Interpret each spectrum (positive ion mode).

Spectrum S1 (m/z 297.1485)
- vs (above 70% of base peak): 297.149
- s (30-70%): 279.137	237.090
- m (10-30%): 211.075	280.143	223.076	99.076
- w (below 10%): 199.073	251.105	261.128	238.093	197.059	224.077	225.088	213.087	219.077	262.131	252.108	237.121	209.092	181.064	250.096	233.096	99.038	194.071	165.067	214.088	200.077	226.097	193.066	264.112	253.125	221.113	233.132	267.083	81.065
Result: Fragments: 279.137 C19H19O2+, 237.090 C16H13O2+, 223.076 C15H11O2+, 211.075 C14H11O2+. The ion is C19H21O3+. Observed at 2.9 min.

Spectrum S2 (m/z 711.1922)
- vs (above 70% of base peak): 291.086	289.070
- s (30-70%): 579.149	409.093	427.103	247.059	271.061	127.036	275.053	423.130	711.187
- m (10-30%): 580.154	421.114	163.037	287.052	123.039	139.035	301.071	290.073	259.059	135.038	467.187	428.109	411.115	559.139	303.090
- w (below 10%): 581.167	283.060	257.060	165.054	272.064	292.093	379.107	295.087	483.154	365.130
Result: Likely formula C35H34O16 ([M+H]+, ion C35H35O16+). Observed at 2.2 min.
Structure candidates for C35H34O16 [M+H]+, most likely first: Oc1cc(O)c2c(c1)OC(c1ccc(O)c(O)c1)C(OC1OCC(O)C(O)C1O)C2c1c(O)cc(O)c2c1OC(c1ccc(O)c(O)c1)C(O)C2 (in silico): 9%; Oc1cc(O)c2c(c1)OC(c1ccc(O)c(O)c1)C(O)C2c1c(OC2OCC(O)C(O)C2O)cc(O)c2c1OC(c1ccc(O)c(O)c1)C(O)C2: 7%; not listed: 84%

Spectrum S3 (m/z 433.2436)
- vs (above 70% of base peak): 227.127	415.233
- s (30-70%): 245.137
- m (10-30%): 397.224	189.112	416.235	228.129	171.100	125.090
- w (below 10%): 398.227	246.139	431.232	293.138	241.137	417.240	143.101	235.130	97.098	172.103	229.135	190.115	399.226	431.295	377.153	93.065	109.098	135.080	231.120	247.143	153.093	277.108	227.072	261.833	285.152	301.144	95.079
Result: Peaks explained: 415.233 C21H35O8+, 397.224 C21H33O7+, 245.137 C12H21O5+, 227.127 C12H19O4+. Best ion formula, uncertain: C21H37O9+. Observed at 3.5 min.

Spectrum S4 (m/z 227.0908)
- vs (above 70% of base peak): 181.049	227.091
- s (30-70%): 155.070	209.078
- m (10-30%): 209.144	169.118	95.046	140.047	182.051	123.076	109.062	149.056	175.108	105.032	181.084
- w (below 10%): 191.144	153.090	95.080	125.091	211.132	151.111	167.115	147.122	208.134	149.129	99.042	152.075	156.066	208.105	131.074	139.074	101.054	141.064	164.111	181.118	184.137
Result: Fragment formulas: 209.078 C11H13O4+, 181.084 C10H13O3+, 181.049 C9H9O4+, 155.070 C8H11O3+, 153.090 C9H13O2+, 105.032 C7H5O+. The ion is C11H15O5+. Observed at 2.4 min.
Structure candidates for C11H14O5 [M+H]+, most likely first: COc1cc(C(=O)CCO)cc(OC)c1O: 31%; 3-hydroxy-1-(3-hydroxy-4,5-dimethoxyphenyl)propan-1-one, COc1cc(C(=O)CCO)cc(O)c1OC: 4%; not listed: 65%

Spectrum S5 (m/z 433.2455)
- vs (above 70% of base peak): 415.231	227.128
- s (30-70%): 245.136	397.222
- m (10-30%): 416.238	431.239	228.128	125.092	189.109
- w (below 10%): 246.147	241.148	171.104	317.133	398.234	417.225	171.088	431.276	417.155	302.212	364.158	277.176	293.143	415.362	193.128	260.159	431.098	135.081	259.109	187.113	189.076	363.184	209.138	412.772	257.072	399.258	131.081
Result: Fragments: 415.231 C21H35O8+, 397.222 C21H33O7+, 245.136 C12H21O5+, 227.128 C12H19O4+. Best ion formula, uncertain: C21H37O9+. Observed at 3.5 min.

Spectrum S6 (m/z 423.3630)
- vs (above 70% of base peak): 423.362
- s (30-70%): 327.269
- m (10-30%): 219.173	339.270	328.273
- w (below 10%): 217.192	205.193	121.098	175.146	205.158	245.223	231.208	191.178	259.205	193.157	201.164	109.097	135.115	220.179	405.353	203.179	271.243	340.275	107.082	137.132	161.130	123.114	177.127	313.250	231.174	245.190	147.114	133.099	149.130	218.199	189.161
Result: Main product ions: 339.270 C24H35O+, 327.269 C23H35O+, 219.173 C15H23O+, 217.192 C16H25+. Best ion formula, uncertain: C30H47O+. Observed at 6.0 min.

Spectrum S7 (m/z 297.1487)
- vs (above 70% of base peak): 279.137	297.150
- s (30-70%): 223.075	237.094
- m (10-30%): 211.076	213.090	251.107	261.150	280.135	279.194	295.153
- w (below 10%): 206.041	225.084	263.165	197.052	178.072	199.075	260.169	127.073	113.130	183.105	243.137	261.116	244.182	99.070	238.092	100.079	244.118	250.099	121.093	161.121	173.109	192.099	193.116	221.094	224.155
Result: Peaks explained: 279.137 C19H19O2+, 223.075 C15H11O2+, 213.090 C14H13O2+, 211.076 C14H11O2+. The ion is C19H21O3+. Observed at 2.9 min.
Structure candidates for C19H20O3 [M+H]+, most likely first: Cryptotanshinone, CC1COC2=C1C(=O)C(=O)c1c2ccc2c1CCCC2(C)C: 11%; not listed: 89%

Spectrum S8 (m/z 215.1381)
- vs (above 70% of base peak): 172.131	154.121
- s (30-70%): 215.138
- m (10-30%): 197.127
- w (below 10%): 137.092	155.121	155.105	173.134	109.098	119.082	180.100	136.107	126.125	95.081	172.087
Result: Fragments: 197.127 C10H17N2O2+, 172.131 C9H18NO2+, 154.121 C9H16NO+. The ion is C10H19N2O3+. Observed at 2.5 min.

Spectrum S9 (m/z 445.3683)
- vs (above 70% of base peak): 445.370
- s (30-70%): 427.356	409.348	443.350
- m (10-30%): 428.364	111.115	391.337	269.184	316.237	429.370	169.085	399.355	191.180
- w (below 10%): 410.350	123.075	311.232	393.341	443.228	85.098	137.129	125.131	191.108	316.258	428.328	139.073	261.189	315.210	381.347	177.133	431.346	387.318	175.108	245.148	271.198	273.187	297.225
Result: Main product ions: 427.356 C29H47O2+, 409.348 C29H45O+. Best ion formula, uncertain: C29H49O3+. Observed at 5.6 min.

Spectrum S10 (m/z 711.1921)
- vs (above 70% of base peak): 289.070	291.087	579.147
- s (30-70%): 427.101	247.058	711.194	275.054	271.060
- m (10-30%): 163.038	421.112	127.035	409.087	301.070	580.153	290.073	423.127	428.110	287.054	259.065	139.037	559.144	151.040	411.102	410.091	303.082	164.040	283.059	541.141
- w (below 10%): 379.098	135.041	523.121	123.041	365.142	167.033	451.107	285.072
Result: Fragment formulas: 579.147 C30H27O12+, 427.101 C22H19O9+, 291.087 C15H15O6+, 289.070 C15H13O6+, 275.054 C14H11O6+, 247.058 C13H11O5+. Likely formula C35H34O16 ([M+H]+, ion C35H35O16+). Class: Flavonoids. Observed at 2.1 min.
Structure candidates for C35H34O16 [M+H]+, most likely first: Oc1cc(O)c2c(c1)OC(c1ccc(O)c(O)c1)C(OC1OCC(O)C(O)C1O)C2c1c(O)cc(O)c2c1OC(c1ccc(O)c(O)c1)C(O)C2 (in silico): 9%; Oc1cc(O)c2c(c1)OC(c1ccc(O)c(O)c1)C(O)C2c1c(OC2OCC(O)C(O)C2O)cc(O)c2c1OC(c1ccc(O)c(O)c1)C(O)C2: 7%; not listed: 84%

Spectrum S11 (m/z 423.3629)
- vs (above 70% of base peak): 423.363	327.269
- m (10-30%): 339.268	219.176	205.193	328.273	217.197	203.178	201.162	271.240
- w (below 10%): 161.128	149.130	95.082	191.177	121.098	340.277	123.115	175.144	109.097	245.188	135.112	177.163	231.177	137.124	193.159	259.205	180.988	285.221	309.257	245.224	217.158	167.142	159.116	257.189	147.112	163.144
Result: Assigned ions: 339.268 C24H35O+, 327.269 C23H35O+, 219.176 C15H23O+, 205.193 C15H25+, 203.178 C15H23+, 201.162 C15H21+. Best ion formula, uncertain: C30H47O+. Observed at 6.0 min.

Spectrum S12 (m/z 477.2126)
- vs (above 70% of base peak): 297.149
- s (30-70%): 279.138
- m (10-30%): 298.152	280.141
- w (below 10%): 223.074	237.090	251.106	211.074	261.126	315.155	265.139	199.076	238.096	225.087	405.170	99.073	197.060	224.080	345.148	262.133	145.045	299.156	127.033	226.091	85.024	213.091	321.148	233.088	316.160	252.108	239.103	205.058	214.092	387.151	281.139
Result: Fragment formulas: 297.149 C19H21O3+, 279.138 C19H19O2+, 251.106 C17H15O2+, 237.090 C16H13O2+, 223.074 C15H11O2+, 211.074 C14H11O2+. Likely formula C25H32O9 ([M+H]+, ion C25H33O9+). Observed at 2.9 min.

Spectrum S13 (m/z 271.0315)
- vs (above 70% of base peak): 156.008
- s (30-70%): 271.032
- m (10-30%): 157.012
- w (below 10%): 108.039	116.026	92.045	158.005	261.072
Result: Level 2: sulfamethizole | C9H10N4O2S2 | [M+H]+ | Cc1nnc(NS(=O)(=O)c2ccc(N)cc2)s1. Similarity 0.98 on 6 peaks. Observed at 2.4 min.

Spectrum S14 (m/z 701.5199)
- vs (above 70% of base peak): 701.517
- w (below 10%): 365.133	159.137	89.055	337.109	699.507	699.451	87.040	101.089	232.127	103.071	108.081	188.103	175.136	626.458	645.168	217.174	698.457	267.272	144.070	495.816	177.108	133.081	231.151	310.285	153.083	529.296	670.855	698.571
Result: Unknown. Observed at 6.0 min.

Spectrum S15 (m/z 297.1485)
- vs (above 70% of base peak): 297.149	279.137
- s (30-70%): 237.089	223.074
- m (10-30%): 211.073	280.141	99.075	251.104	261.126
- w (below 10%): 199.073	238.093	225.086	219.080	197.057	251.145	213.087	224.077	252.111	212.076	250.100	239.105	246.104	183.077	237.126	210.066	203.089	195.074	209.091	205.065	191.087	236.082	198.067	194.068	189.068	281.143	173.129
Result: Fragments: 279.137 C19H19O2+, 237.089 C16H13O2+. The ion is C19H21O3+. Observed at 2.9 min.

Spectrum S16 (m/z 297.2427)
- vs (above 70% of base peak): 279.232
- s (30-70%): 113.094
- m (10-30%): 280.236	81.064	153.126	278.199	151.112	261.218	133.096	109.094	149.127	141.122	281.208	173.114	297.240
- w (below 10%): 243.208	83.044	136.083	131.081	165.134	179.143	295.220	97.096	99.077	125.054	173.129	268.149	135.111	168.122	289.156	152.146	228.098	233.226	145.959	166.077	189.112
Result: The ion is C18H33O3+. Observed at 3.8 min.

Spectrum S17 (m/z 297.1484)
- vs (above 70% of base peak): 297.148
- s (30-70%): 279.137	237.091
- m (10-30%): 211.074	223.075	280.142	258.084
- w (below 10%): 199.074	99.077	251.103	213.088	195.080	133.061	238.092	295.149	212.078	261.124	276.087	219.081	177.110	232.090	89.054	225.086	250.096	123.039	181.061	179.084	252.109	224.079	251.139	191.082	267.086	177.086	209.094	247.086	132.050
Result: The ion is C19H21O3+. Observed at 2.7 min.

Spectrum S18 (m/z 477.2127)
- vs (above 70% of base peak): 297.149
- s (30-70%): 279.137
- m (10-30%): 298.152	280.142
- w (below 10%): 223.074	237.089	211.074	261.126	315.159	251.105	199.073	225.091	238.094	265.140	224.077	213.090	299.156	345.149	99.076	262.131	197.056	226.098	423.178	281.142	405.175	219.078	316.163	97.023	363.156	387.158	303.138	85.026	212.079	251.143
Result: Likely formula C25H32O9 ([M+H]+, ion C25H33O9+). Observed at 2.9 min.

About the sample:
Source: Homo sapiens
MS platform: maXis
Material: skin
Clinical group: healthy
Data set: DrugMetabolism
